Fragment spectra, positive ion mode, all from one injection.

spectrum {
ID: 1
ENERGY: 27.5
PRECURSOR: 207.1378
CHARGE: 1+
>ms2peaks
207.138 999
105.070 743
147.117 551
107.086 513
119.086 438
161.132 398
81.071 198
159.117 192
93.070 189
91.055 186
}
Ion formula C13H19O2+; adduct and structure open. Confidence 1.00.
Assigned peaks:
  m/z 207.138 precursor
  m/z 161.132 C12H17+ (loss of CH2O2)
  m/z 159.117 C12H15+ (loss of CH4O2)
  m/z 147.117 C11H15+ (loss of C2H4O2)
  m/z 119.086 C9H11+ (loss of C4H8O2)
  m/z 107.086 C8H11+
  m/z 105.070 C8H9+
  m/z 93.070 C7H9+
  m/z 91.055 C7H7+
  m/z 81.071 C6H9+

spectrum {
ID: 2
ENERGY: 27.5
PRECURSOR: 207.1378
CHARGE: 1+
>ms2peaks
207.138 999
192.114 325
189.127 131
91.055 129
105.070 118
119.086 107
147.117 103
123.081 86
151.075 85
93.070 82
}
C13H19O2+; most likely C13H18O2 as [M+H]+. No structure assigned. Confidence 0.82.
Assigned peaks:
  m/z 207.138 precursor
  m/z 192.114 C12H16O2+•
  m/z 189.127 C13H17O+ (loss of H2O)
  m/z 151.075 C9H11O2+ (loss of C4H8)
  m/z 147.117 C11H15+ (loss of C2H4O2)
  m/z 123.081 C8H11O+ (loss of C5H8O)
  m/z 119.086 C9H11+ (loss of C4H8O2)
  m/z 105.070 C8H9+
  m/z 93.070 C7H9+
  m/z 91.055 C7H7+

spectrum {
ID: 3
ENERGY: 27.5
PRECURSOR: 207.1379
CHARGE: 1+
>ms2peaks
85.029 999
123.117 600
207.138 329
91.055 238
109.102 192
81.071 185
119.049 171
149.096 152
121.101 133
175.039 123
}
Ion formula C13H19O2+; adduct and structure open. Confidence 0.99.
Assigned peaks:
  m/z 207.138 precursor
  m/z 149.096 C10H13O+ (loss of C3H6O)
  m/z 123.117 C9H15+ (loss of C4H4O2)
  m/z 121.101 C9H13+ (loss of C4H6O2)
  m/z 119.049 C8H7O+ (loss of C5H12O)
  m/z 109.102 C8H13+ (loss of C5H6O2)
  m/z 91.055 C7H7+
  m/z 85.029 C4H5O2+
  m/z 81.071 C6H9+

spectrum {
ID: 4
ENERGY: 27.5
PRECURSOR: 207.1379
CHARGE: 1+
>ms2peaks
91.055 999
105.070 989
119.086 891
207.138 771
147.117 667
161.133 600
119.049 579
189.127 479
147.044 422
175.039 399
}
Ion formula C13H19O2+; adduct and structure open. Confidence 1.00.
Assigned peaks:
  m/z 207.138 precursor
  m/z 189.127 C13H17O+ (loss of H2O)
  m/z 161.133 C12H17+ (loss of CH2O2)
  m/z 147.117 C11H15+ (loss of C2H4O2)
  m/z 119.086 C9H11+ (loss of C4H8O2)
  m/z 119.049 C8H7O+ (loss of C5H12O)
  m/z 105.070 C8H9+
  m/z 91.055 C7H7+

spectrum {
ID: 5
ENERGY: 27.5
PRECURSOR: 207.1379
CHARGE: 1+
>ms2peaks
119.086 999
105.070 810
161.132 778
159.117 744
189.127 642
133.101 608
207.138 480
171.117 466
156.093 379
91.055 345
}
Ion formula C13H19O2+; adduct and structure open. Confidence 1.00.
Assigned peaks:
  m/z 207.138 precursor
  m/z 189.127 C13H17O+ (loss of H2O)
  m/z 171.117 C13H15+ (loss of 2 H2O)
  m/z 161.132 C12H17+ (loss of CH2O2)
  m/z 159.117 C12H15+ (loss of CH4O2)
  m/z 156.093 C12H12+•
  m/z 133.101 C10H13+ (loss of C3H6O2)
  m/z 119.086 C9H11+ (loss of C4H8O2)
  m/z 105.070 C8H9+
  m/z 91.055 C7H7+

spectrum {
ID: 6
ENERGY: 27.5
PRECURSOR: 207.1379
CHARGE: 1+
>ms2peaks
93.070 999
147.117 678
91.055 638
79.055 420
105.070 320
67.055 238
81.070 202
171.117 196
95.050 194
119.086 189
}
Ion formula C13H19O2+; adduct and structure open. Confidence 1.00.
Assigned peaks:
  m/z 171.117 C13H15+ (loss of 2 H2O)
  m/z 147.117 C11H15+ (loss of C2H4O2)
  m/z 119.086 C9H11+ (loss of C4H8O2)
  m/z 105.070 C8H9+
  m/z 95.050 C6H7O+
  m/z 93.070 C7H9+
  m/z 91.055 C7H7+
  m/z 81.070 C6H9+
  m/z 79.055 C6H7+
  m/z 67.055 C5H7+

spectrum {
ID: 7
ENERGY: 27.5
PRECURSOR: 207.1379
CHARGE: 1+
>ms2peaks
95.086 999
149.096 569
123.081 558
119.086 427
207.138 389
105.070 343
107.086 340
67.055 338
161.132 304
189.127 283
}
Ion formula C13H19O2+; adduct and structure open. Confidence 1.00.
Assigned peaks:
  m/z 207.138 precursor
  m/z 189.127 C13H17O+ (loss of H2O)
  m/z 161.132 C12H17+ (loss of CH2O2)
  m/z 149.096 C10H13O+ (loss of C3H6O)
  m/z 123.081 C8H11O+ (loss of C5H8O)
  m/z 119.086 C9H11+ (loss of C4H8O2)
  m/z 107.086 C8H11+
  m/z 105.070 C8H9+
  m/z 95.086 C7H11+
  m/z 67.055 C5H7+
Ranked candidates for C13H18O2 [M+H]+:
  4-Oxo-b-ionone, CC(=O)C=CC1=C(C)C(=O)CCC1(C)C, p=0.08
  3,5,5-trimethyl-4-[(E)-3-oxobut-1-enyl]cyclohex-2-en-1-one, CC(=O)C=CC1C(C)=CC(=O)CC1(C)C, p=0.05
  other, p=0.87

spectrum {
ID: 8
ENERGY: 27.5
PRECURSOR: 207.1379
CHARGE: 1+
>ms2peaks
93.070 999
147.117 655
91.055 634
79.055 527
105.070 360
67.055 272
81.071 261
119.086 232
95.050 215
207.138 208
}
Ion formula C13H19O2+; adduct and structure open. Confidence 1.00.
Assigned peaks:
  m/z 207.138 precursor
  m/z 147.117 C11H15+ (loss of C2H4O2)
  m/z 119.086 C9H11+ (loss of C4H8O2)
  m/z 105.070 C8H9+
  m/z 95.050 C6H7O+
  m/z 93.070 C7H9+
  m/z 91.055 C7H7+
  m/z 81.071 C6H9+
  m/z 79.055 C6H7+
  m/z 67.055 C5H7+

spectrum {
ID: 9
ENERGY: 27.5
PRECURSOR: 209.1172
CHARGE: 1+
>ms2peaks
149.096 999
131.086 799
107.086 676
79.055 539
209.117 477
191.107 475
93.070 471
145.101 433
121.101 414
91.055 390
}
Ion formula C12H17O3+; adduct and structure open. Confidence 1.00.
Assigned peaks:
  m/z 209.117 precursor
  m/z 191.107 C12H15O2+ (loss of H2O)
  m/z 149.096 C10H13O+ (loss of C2H4O2)
  m/z 145.101 C11H13+ (loss of CH2O2 + H2O)
  m/z 131.086 C10H11+ (loss of C2H6O3)
  m/z 121.101 C9H13+ (loss of C3H4O3)
  m/z 107.086 C8H11+
  m/z 93.070 C7H9+
  m/z 91.055 C7H7+
  m/z 79.055 C6H7+

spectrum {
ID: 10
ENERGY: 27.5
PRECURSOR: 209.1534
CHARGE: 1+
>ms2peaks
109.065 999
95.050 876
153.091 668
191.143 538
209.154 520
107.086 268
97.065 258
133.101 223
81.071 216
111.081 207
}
Ion formula C13H21O2+; adduct and structure open. Confidence 1.00.
Assigned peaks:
  m/z 209.154 precursor
  m/z 191.143 C13H19O+ (loss of H2O)
  m/z 153.091 C9H13O2+ (loss of C4H8)
  m/z 133.101 C10H13+ (loss of C3H8O2)
  m/z 111.081 C7H11O+ (loss of C6H10O)
  m/z 109.065 C7H9O+
  m/z 107.086 C8H11+
  m/z 97.065 C6H9O+
  m/z 95.050 C6H7O+
  m/z 81.071 C6H9+

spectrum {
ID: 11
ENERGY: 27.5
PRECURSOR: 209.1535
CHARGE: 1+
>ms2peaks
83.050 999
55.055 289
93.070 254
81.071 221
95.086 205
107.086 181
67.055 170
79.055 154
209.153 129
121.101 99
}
Ion formula C13H21O2+; adduct and structure open. Confidence 1.00.
Assigned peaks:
  m/z 209.153 precursor
  m/z 121.101 C9H13+ (loss of C4H8O2)
  m/z 107.086 C8H11+
  m/z 95.086 C7H11+
  m/z 93.070 C7H9+
  m/z 83.050 C5H7O+
  m/z 81.071 C6H9+
  m/z 79.055 C6H7+
  m/z 67.055 C5H7+
  m/z 55.055 C4H7+

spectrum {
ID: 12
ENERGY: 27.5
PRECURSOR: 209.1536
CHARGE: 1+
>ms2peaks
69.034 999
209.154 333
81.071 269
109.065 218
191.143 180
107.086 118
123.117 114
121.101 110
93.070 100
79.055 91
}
Ion formula C13H21O2+; adduct and structure open. Confidence 1.00.
Assigned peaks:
  m/z 209.154 precursor
  m/z 191.143 C13H19O+ (loss of H2O)
  m/z 123.117 C9H15+ (loss of C4H6O2)
  m/z 121.101 C9H13+ (loss of C4H8O2)
  m/z 109.065 C7H9O+
  m/z 107.086 C8H11+
  m/z 93.070 C7H9+
  m/z 81.071 C6H9+
  m/z 79.055 C6H7+
  m/z 69.034 C4H5O+

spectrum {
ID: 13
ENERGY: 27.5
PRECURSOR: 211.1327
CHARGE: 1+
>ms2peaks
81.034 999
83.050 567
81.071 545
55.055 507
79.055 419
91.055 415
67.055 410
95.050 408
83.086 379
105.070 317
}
Ion formula C12H19O3+; adduct and structure open. Confidence 1.00.
Assigned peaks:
  m/z 105.070 C8H9+
  m/z 95.050 C6H7O+
  m/z 91.055 C7H7+
  m/z 83.086 C6H11+
  m/z 83.050 C5H7O+
  m/z 81.071 C6H9+
  m/z 81.034 C5H5O+
  m/z 79.055 C6H7+
  m/z 67.055 C5H7+
  m/z 55.055 C4H7+
Ranked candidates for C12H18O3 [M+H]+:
  2-furan-octanoic acid, O=C(O)CCCCCCCc1ccco1, p=0.47
  other, p=0.53

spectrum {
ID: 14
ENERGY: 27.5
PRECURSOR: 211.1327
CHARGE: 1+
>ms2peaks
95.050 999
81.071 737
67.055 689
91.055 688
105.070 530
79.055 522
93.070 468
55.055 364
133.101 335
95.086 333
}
Ion formula C12H19O3+; adduct and structure open. Confidence 1.00.
Assigned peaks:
  m/z 133.101 C10H13+ (loss of C2H6O3)
  m/z 105.070 C8H9+
  m/z 95.086 C7H11+
  m/z 95.050 C6H7O+
  m/z 93.070 C7H9+
  m/z 91.055 C7H7+
  m/z 81.071 C6H9+
  m/z 79.055 C6H7+
  m/z 67.055 C5H7+
  m/z 55.055 C4H7+

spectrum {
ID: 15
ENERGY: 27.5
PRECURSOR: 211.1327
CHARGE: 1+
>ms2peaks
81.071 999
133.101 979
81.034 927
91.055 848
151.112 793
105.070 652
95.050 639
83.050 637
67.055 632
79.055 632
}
Ion formula C12H19O3+; adduct and structure open. Confidence 1.00.
Assigned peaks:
  m/z 151.112 C10H15O+ (loss of C2H4O2)
  m/z 133.101 C10H13+ (loss of C2H6O3)
  m/z 105.070 C8H9+
  m/z 95.050 C6H7O+
  m/z 91.055 C7H7+
  m/z 83.050 C5H7O+
  m/z 81.071 C6H9+
  m/z 81.034 C5H5O+
  m/z 79.055 C6H7+
  m/z 67.055 C5H7+

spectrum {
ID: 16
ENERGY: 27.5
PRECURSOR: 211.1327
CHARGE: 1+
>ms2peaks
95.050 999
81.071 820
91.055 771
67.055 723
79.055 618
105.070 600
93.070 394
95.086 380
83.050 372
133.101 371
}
Ion formula C12H19O3+; adduct and structure open. Confidence 1.00.
Assigned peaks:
  m/z 133.101 C10H13+ (loss of C2H6O3)
  m/z 105.070 C8H9+
  m/z 95.086 C7H11+
  m/z 95.050 C6H7O+
  m/z 93.070 C7H9+
  m/z 91.055 C7H7+
  m/z 83.050 C5H7O+
  m/z 81.071 C6H9+
  m/z 79.055 C6H7+
  m/z 67.055 C5H7+

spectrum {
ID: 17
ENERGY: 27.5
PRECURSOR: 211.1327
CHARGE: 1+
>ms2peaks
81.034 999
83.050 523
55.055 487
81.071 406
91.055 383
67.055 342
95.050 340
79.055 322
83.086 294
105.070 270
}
Ion formula C12H19O3+; adduct and structure open. Confidence 1.00.
Assigned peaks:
  m/z 105.070 C8H9+
  m/z 95.050 C6H7O+
  m/z 91.055 C7H7+
  m/z 83.086 C6H11+
  m/z 83.050 C5H7O+
  m/z 81.071 C6H9+
  m/z 81.034 C5H5O+
  m/z 79.055 C6H7+
  m/z 67.055 C5H7+
  m/z 55.055 C4H7+
Ranked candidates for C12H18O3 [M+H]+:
  2-furan-octanoic acid, O=C(O)CCCCCCCc1ccco1, p=0.47
  other, p=0.53

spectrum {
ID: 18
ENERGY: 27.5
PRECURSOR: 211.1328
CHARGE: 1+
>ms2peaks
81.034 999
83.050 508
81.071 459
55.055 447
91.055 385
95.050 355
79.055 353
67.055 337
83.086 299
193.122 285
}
Ion formula C12H19O3+; adduct and structure open. Confidence 1.00.
Assigned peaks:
  m/z 193.122 C12H17O2+ (loss of H2O)
  m/z 95.050 C6H7O+
  m/z 91.055 C7H7+
  m/z 83.086 C6H11+
  m/z 83.050 C5H7O+
  m/z 81.071 C6H9+
  m/z 81.034 C5H5O+
  m/z 79.055 C6H7+
  m/z 67.055 C5H7+
  m/z 55.055 C4H7+
Ranked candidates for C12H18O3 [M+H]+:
  2-furan-octanoic acid, O=C(O)CCCCCCCc1ccco1, p=0.47
  other, p=0.53

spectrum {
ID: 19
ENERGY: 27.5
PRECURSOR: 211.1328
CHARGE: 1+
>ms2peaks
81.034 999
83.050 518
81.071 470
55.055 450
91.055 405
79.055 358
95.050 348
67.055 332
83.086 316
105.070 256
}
Ion formula C12H19O3+; adduct and structure open. Confidence 1.00.
Assigned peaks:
  m/z 105.070 C8H9+
  m/z 95.050 C6H7O+
  m/z 91.055 C7H7+
  m/z 83.086 C6H11+
  m/z 83.050 C5H7O+
  m/z 81.071 C6H9+
  m/z 81.034 C5H5O+
  m/z 79.055 C6H7+
  m/z 67.055 C5H7+
  m/z 55.055 C4H7+
Ranked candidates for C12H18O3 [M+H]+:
  2-furan-octanoic acid, O=C(O)CCCCCCCc1ccco1, p=0.47
  other, p=0.53

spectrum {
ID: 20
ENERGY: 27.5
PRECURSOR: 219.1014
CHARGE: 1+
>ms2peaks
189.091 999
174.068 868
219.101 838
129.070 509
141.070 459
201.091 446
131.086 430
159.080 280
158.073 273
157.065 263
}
Ion formula C13H15O3+; adduct and structure open. Confidence 1.00.
Assigned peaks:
  m/z 219.101 precursor
  m/z 201.091 C13H13O2+ (loss of H2O)
  m/z 189.091 C12H13O2+ (loss of CH2O)
  m/z 174.068 C11H10O2+•
  m/z 159.080 C11H11O+ (loss of C2H4O2)
  m/z 158.073 C11H10O+•
  m/z 157.065 C11H9O+ (loss of C2H6O2)
  m/z 141.070 C11H9+ (loss of C2H6O3)
  m/z 131.086 C10H11+ (loss of C3H4O3)
  m/z 129.070 C10H9+ (loss of C3H6O3)

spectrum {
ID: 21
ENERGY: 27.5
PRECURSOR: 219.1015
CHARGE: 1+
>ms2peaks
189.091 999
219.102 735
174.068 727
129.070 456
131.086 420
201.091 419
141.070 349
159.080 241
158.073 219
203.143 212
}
Ion formula C13H15O3+; adduct and structure open. Confidence 1.00.
Assigned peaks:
  m/z 219.102 precursor
  m/z 201.091 C13H13O2+ (loss of H2O)
  m/z 189.091 C12H13O2+ (loss of CH2O)
  m/z 174.068 C11H10O2+•
  m/z 159.080 C11H11O+ (loss of C2H4O2)
  m/z 158.073 C11H10O+•
  m/z 141.070 C11H9+ (loss of C2H6O3)
  m/z 131.086 C10H11+ (loss of C3H4O3)
  m/z 129.070 C10H9+ (loss of C3H6O3)

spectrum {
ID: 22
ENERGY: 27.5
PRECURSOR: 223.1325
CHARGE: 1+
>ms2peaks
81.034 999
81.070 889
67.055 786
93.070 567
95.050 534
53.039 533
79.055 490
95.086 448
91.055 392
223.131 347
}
Ion formula C13H19O3+; adduct and structure open. Confidence 1.00.
Assigned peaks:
  m/z 223.131 precursor
  m/z 95.086 C7H11+
  m/z 95.050 C6H7O+
  m/z 93.070 C7H9+
  m/z 91.055 C7H7+
  m/z 81.070 C6H9+
  m/z 81.034 C5H5O+
  m/z 79.055 C6H7+
  m/z 67.055 C5H7+
  m/z 53.039 C4H5+

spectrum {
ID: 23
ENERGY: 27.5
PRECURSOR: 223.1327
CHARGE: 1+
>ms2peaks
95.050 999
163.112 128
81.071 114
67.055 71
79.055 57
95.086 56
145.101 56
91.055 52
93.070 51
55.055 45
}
Ion formula C13H19O3+; adduct and structure open. Confidence 0.99.
Assigned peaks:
  m/z 163.112 C11H15O+ (loss of C2H4O2)
  m/z 145.101 C11H13+ (loss of C2H6O3)
  m/z 95.086 C7H11+
  m/z 95.050 C6H7O+
  m/z 93.070 C7H9+
  m/z 91.055 C7H7+
  m/z 81.071 C6H9+
  m/z 79.055 C6H7+
  m/z 67.055 C5H7+
  m/z 55.055 C4H7+

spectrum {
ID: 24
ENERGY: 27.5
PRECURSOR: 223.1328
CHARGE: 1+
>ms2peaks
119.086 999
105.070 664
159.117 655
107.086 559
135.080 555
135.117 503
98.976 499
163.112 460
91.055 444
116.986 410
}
Level 3: related to the [M+H-2H2O]+ ion of Dihydroartemisinin, CC1CCC2C(C)C(O)OC3OC4(C)CCC1C32OO4, with -C2H2 (-26.0157 Da). (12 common, 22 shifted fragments) That gives C13H19O3+. Treat the relationship as a lead only.
Assigned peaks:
  m/z 163.112 C11H15O+ (loss of C2H4O2)
  m/z 159.117 C12H15+ (loss of CH2O2 + H2O)
  m/z 135.117 C10H15+ (loss of C3H4O3)
  m/z 135.080 C9H11O+ (loss of C4H8O2)
  m/z 119.086 C9H11+
  m/z 107.086 C8H11+
  m/z 105.070 C8H9+
  m/z 91.055 C7H7+

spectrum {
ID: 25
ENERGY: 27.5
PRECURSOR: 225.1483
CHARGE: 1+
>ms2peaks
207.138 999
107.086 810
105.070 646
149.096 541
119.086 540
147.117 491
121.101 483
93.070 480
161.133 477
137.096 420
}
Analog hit: FA 18:2;O3 | [M+H-2H2O]+ | delta -68.0626 | -C5H8. 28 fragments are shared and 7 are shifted. Ion formula C13H21O3+. The formula is firmer than the structure.
Assigned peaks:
  m/z 207.138 C13H19O2+ (loss of H2O)
  m/z 161.133 C12H17+ (loss of CH2O2 + H2O)
  m/z 149.096 C10H13O+ (loss of C3H8O2)
  m/z 147.117 C11H15+ (loss of C2H6O3)
  m/z 137.096 C9H13O+ (loss of C4H8O2)
  m/z 121.101 C9H13+
  m/z 119.086 C9H11+
  m/z 107.086 C8H11+
  m/z 105.070 C8H9+
  m/z 93.070 C7H9+

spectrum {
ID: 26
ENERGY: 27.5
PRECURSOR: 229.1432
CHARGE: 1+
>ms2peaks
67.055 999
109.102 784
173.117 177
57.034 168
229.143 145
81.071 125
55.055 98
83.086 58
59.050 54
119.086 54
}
C12H21O4+; most likely C12H20O4 as [M+H]+. No structure assigned. Confidence 0.96.
Assigned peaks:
  m/z 229.143 precursor
  m/z 173.117 C9H17O3+ (loss of C3H4O)
  m/z 119.086 C9H11+
  m/z 109.102 C8H13+
  m/z 83.086 C6H11+
  m/z 81.071 C6H9+
  m/z 67.055 C5H7+
  m/z 59.050 C3H7O+
  m/z 57.034 C3H5O+
  m/z 55.055 C4H7+

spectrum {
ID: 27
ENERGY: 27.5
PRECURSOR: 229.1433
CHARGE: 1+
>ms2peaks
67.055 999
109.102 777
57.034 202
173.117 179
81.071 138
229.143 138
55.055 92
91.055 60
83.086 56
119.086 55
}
C12H21O4+; most likely C12H20O4 as [M+H]+. No structure assigned. Confidence 0.95.
Assigned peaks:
  m/z 229.143 precursor
  m/z 173.117 C9H17O3+ (loss of C3H4O)
  m/z 119.086 C9H11+
  m/z 109.102 C8H13+
  m/z 91.055 C7H7+
  m/z 83.086 C6H11+
  m/z 81.071 C6H9+
  m/z 67.055 C5H7+
  m/z 57.034 C3H5O+
  m/z 55.055 C4H7+

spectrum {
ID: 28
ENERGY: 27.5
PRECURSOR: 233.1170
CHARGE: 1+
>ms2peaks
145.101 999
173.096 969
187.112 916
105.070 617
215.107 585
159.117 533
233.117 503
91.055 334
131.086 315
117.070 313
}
Ion formula C14H17O3+; adduct and structure open. Confidence 1.00.
Assigned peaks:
  m/z 233.117 precursor
  m/z 215.107 C14H15O2+ (loss of H2O)
  m/z 187.112 C13H15O+ (loss of CH2O2)
  m/z 173.096 C12H13O+ (loss of C2H4O2)
  m/z 159.117 C12H15+ (loss of C2H2O3)
  m/z 145.101 C11H13+ (loss of C3H4O3)
  m/z 131.086 C10H11+
  m/z 117.070 C9H9+
  m/z 105.070 C8H9+
  m/z 91.055 C7H7+

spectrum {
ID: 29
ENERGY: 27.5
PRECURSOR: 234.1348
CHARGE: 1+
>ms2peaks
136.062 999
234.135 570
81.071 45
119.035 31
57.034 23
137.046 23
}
Ion formula C11H16N5O+; adduct and structure open. Class: Imidazopyrimidines. Confidence 0.99.
Assigned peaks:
  m/z 234.135 precursor
  m/z 136.062 C5H6N5+ (loss of C6H10O)
  m/z 81.071 C6H9+

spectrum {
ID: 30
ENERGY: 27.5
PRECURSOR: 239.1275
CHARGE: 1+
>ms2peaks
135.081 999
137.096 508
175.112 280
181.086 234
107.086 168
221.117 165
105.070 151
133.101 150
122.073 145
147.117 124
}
C13H19O4+; most likely C13H18O4 as [M+H]+. No structure assigned. Confidence 0.90.
Assigned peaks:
  m/z 221.117 C13H17O3+ (loss of H2O)
  m/z 181.086 C10H13O3+ (loss of C3H6O)
  m/z 175.112 C12H15O+ (loss of CH2O2 + H2O)
  m/z 147.117 C11H15+ (loss of C2H4O4)
  m/z 137.096 C9H13O+
  m/z 135.081 C9H11O+
  m/z 133.101 C10H13+
  m/z 122.073 C8H10O+•
  m/z 107.086 C8H11+
  m/z 105.070 C8H9+

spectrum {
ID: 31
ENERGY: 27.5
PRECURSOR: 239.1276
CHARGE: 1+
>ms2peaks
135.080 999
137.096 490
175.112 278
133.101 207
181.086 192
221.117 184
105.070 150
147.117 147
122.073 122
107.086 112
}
C13H19O4+; most likely C13H18O4 as [M+H]+. No structure assigned. Confidence 0.90.
Assigned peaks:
  m/z 221.117 C13H17O3+ (loss of H2O)
  m/z 181.086 C10H13O3+ (loss of C3H6O)
  m/z 175.112 C12H15O+ (loss of CH2O2 + H2O)
  m/z 147.117 C11H15+ (loss of C2H4O4)
  m/z 137.096 C9H13O+
  m/z 135.080 C9H11O+
  m/z 133.101 C10H13+
  m/z 122.073 C8H10O+•
  m/z 107.086 C8H11+
  m/z 105.070 C8H9+

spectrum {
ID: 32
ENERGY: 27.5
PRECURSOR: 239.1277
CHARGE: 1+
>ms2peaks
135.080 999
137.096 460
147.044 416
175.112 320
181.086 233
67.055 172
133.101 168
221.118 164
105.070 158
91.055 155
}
C13H19O4+; most likely C13H18O4 as [M+H]+. No structure assigned. Confidence 0.89.
Assigned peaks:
  m/z 221.118 C13H17O3+ (loss of H2O)
  m/z 181.086 C10H13O3+ (loss of C3H6O)
  m/z 175.112 C12H15O+ (loss of CH2O2 + H2O)
  m/z 137.096 C9H13O+
  m/z 135.080 C9H11O+
  m/z 133.101 C10H13+
  m/z 105.070 C8H9+
  m/z 91.055 C7H7+
  m/z 67.055 C5H7+

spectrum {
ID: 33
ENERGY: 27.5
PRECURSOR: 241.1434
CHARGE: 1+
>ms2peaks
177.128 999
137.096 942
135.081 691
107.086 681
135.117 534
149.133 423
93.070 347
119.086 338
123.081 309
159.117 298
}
C13H21O4+; most likely C13H20O4 as [M+H]+. No structure assigned. Confidence 0.97.
Assigned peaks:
  m/z 177.128 C12H17O+ (loss of CH2O2 + H2O)
  m/z 159.117 C12H15+ (loss of CH6O4)
  m/z 149.133 C11H17+ (loss of C2H4O4)
  m/z 137.096 C9H13O+
  m/z 135.117 C10H15+
  m/z 135.081 C9H11O+
  m/z 123.081 C8H11O+
  m/z 119.086 C9H11+
  m/z 107.086 C8H11+
  m/z 93.070 C7H9+

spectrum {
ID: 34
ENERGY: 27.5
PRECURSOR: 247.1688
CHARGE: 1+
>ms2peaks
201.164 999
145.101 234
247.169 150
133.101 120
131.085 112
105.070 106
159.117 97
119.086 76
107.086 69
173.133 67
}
Ion formula C16H23O2+; adduct and structure open. Confidence 1.00.
Assigned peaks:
  m/z 247.169 precursor
  m/z 201.164 C15H21+ (loss of CH2O2)
  m/z 173.133 C13H17+ (loss of C3H6O2)
  m/z 159.117 C12H15+ (loss of C4H8O2)
  m/z 145.101 C11H13+
  m/z 133.101 C10H13+
  m/z 131.085 C10H11+
  m/z 119.086 C9H11+
  m/z 107.086 C8H11+
  m/z 105.070 C8H9+
Ranked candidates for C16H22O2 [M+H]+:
  C=C1CCCC2(C)CC3OC(=O)C4(CC4)C3CC12, p=0.18
  CC1=C2C3OC(=O)C(C)(C)C3CCC2(C)C=CC1, p=0.03
  other, p=0.79

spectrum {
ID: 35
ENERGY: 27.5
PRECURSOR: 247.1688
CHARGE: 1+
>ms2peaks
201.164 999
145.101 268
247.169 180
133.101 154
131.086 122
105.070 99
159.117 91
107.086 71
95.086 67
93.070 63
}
C16H23O2+; most likely C16H22O2 as [M+H]+. No structure assigned. Confidence 0.71.
Assigned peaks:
  m/z 247.169 precursor
  m/z 201.164 C15H21+ (loss of CH2O2)
  m/z 159.117 C12H15+ (loss of C4H8O2)
  m/z 145.101 C11H13+
  m/z 133.101 C10H13+
  m/z 131.086 C10H11+
  m/z 107.086 C8H11+
  m/z 105.070 C8H9+
  m/z 95.086 C7H11+
  m/z 93.070 C7H9+

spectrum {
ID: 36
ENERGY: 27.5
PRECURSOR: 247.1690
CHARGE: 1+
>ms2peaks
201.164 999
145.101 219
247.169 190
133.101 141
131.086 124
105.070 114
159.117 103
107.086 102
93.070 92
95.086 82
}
Ion formula C16H23O2+; adduct and structure open. Confidence 1.00.
Assigned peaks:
  m/z 247.169 precursor
  m/z 201.164 C15H21+ (loss of CH2O2)
  m/z 159.117 C12H15+ (loss of C4H8O2)
  m/z 145.101 C11H13+
  m/z 133.101 C10H13+
  m/z 131.086 C10H11+
  m/z 107.086 C8H11+
  m/z 105.070 C8H9+
  m/z 95.086 C7H11+
  m/z 93.070 C7H9+
Ranked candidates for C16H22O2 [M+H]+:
  C=C1CCCC2(C)CC3OC(=O)C4(CC4)C3CC12, p=0.18
  CC1=C2C3OC(=O)C(C)(C)C3CCC2(C)C=CC1, p=0.03
  other, p=0.79

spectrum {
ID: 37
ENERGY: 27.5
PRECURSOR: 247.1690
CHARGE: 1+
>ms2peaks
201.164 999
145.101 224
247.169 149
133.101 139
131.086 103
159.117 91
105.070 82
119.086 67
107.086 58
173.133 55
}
Ion formula C16H23O2+; adduct and structure open. Confidence 1.00.
Assigned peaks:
  m/z 247.169 precursor
  m/z 201.164 C15H21+ (loss of CH2O2)
  m/z 173.133 C13H17+ (loss of C3H6O2)
  m/z 159.117 C12H15+ (loss of C4H8O2)
  m/z 145.101 C11H13+
  m/z 133.101 C10H13+
  m/z 131.086 C10H11+
  m/z 119.086 C9H11+
  m/z 107.086 C8H11+
  m/z 105.070 C8H9+
Ranked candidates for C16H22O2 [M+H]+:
  C=C1CCCC2(C)CC3OC(=O)C4(CC4)C3CC12, p=0.18
  CC1=C2C3OC(=O)C(C)(C)C3CCC2(C)C=CC1, p=0.03
  other, p=0.79

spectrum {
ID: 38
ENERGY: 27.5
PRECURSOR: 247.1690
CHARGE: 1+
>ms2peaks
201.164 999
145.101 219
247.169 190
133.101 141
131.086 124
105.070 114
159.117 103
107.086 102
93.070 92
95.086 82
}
Ion formula C16H23O2+; adduct and structure open. Confidence 1.00.
Assigned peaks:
  m/z 247.169 precursor
  m/z 201.164 C15H21+ (loss of CH2O2)
  m/z 159.117 C12H15+ (loss of C4H8O2)
  m/z 145.101 C11H13+
  m/z 133.101 C10H13+
  m/z 131.086 C10H11+
  m/z 107.086 C8H11+
  m/z 105.070 C8H9+
  m/z 95.086 C7H11+
  m/z 93.070 C7H9+
Ranked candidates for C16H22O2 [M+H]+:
  C=C1CCCC2(C)CC3OC(=O)C4(CC4)C3CC12, p=0.18
  CC1=C2C3OC(=O)C(C)(C)C3CCC2(C)C=CC1, p=0.03
  other, p=0.79

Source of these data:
Study organism: Sesbania cannabina
Instrument: Q Exactive
Title: Reference metabolome of Sesbania cannabina, several tissues, redundant spectra removed
